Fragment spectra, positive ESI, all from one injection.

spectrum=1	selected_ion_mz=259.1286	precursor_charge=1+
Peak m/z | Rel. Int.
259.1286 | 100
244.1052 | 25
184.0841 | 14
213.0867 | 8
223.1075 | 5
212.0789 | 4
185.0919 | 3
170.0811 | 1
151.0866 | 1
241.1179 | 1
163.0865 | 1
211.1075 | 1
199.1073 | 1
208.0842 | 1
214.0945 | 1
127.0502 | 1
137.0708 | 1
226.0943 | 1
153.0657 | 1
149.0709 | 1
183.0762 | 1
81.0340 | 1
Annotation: Ion C11H19N2O5+, likely [M+H]+ of C11H18N2O5; structure open. It comes off at 0.9 min.
Ranked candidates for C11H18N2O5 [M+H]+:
aplysiapalythine C, CN=C1CC(O)(CO)CC(NCC(=O)O)=C1OC 29%
COC1=C(NC=C(O)CO)CC(O)(CO)CC1=N (in silico) 6%
not listed 65%
Peak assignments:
151.0866 C8H11N2O+
163.0865 C9H11N2O+ (C2H8O4 lost)
170.0811 C8H12NO3+ (C3H7NO2 lost)
184.0841 C8H12N2O3+•
185.0919 C8H13N2O3+ (C3H6O2 lost)
199.1073 C9H15N2O3+ (C2H4O2 lost)
211.1075 C10H15N2O3+ (CH4O2 lost)
212.0789 C9H12N2O4+•
213.0867 C9H13N2O4+ (C2H6O lost)
223.1075 C11H15N2O3+ (2 H2O lost)
241.1179 C11H17N2O4+ (H2O lost)
244.1052 C10H16N2O5+•
259.1286 C11H19N2O5+ (precursor)

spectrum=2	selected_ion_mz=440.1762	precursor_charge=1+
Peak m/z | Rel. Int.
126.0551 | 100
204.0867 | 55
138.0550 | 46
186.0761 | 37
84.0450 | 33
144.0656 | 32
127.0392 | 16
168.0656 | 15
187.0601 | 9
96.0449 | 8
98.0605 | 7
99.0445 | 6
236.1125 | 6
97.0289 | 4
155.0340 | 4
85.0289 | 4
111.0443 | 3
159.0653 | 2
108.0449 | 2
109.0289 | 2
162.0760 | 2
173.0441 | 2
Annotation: Ion C17H30NO12+, likely [M+H]+ of C17H29NO12; structure open. Likely class: Organooxygen compounds. It comes off at 1.0 min.
Peak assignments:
84.0450 C4H6NO+
96.0449 C5H6NO+
98.0605 C5H8NO+
99.0445 C5H7O2+
126.0551 C6H8NO2+
127.0392 C6H7O3+
138.0550 C7H8NO2+
144.0656 C6H10NO3+
168.0656 C8H10NO3+
186.0761 C8H12NO4+
187.0601 C8H11O5+
204.0867 C8H14NO5+
236.1125 C9H18NO6+

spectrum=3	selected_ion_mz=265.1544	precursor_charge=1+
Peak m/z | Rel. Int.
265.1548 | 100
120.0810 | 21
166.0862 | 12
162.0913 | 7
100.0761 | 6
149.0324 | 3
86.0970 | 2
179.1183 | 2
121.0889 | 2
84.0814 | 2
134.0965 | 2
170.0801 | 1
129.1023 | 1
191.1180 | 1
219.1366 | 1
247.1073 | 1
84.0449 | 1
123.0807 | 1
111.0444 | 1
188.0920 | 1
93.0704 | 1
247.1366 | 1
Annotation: Ion C14H21N2O3+, likely [M+H]+ of C14H20N2O3; structure open. Likely class: Carboxylic acids and derivatives. It comes off at 1.4 min.
Ranked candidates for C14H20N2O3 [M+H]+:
2-(5-aminopentanoylamino)-3-phenylpropanoic acid, NCCCCC(=O)NC(Cc1ccccc1)C(=O)O 20%
2-[3-(ethylamino)propanoylamino]-3-phenylpropanoic acid, CCNCCC(=O)NC(Cc1ccccc1)C(=O)O 4%
not listed 76%
Peak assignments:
84.0449 C4H6NO+
84.0814 C5H10N+
86.0970 C5H12N+
100.0761 C5H10NO+
111.0444 C6H7O2+
120.0810 C8H10N+
129.1023 C6H13N2O+
134.0965 C9H12N+
162.0913 C10H12NO+
166.0862 C9H12NO2+ (C5H9NO lost)
179.1183 C10H15N2O+ (C4H6O2 lost)
191.1180 C11H15N2O+ (C3H6O2 lost)
265.1548 C14H21N2O3+ (precursor)

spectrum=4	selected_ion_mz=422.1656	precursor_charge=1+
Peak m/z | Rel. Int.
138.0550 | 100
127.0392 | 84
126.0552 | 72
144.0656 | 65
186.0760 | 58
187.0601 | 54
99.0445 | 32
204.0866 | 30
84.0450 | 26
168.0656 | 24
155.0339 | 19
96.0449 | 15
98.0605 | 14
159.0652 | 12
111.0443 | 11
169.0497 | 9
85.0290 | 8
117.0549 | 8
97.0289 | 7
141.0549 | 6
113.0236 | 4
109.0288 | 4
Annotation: The ion is C17H28NO11+. Likely class: Organooxygen compounds. It comes off at 1.3 min.
Peak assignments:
84.0450 C4H6NO+
85.0290 C4H5O2+
96.0449 C5H6NO+
97.0289 C5H5O2+
98.0605 C5H8NO+
99.0445 C5H7O2+
111.0443 C6H7O2+
117.0549 C5H9O3+
126.0552 C6H8NO2+
127.0392 C6H7O3+
138.0550 C7H8NO2+
141.0549 C7H9O3+
144.0656 C6H10NO3+
155.0339 C7H7O4+
159.0652 C7H11O4+
168.0656 C8H10NO3+
169.0497 C8H9O4+
186.0760 C8H12NO4+
187.0601 C8H11O5+
204.0866 C8H14NO5+

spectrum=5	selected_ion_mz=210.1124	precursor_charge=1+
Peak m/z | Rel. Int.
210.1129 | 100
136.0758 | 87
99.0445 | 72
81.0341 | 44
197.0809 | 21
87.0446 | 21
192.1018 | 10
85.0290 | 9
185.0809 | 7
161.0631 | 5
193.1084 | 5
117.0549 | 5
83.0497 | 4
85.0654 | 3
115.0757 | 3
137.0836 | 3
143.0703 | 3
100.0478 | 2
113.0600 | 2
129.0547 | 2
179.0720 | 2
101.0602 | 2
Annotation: The ion is C11H16NO3+. It comes off at 1.0 min.
Peak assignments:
81.0341 C5H5O+
83.0497 C5H7O+
85.0290 C4H5O2+
87.0446 C4H7O2+
99.0445 C5H7O2+
117.0549 C5H9O3+ (C6H7N lost)
136.0758 C8H10NO+ (C3H6O2 lost)
192.1018 C11H14NO2+ (H2O lost)
210.1129 C11H16NO3+ (precursor)

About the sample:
Source given for the study: environmental samples
Mass spectrometer: Q Exactive
Material: seawater dissolved organic matter
Extract: PPL solid-phase extraction
Method: positive mode
Title: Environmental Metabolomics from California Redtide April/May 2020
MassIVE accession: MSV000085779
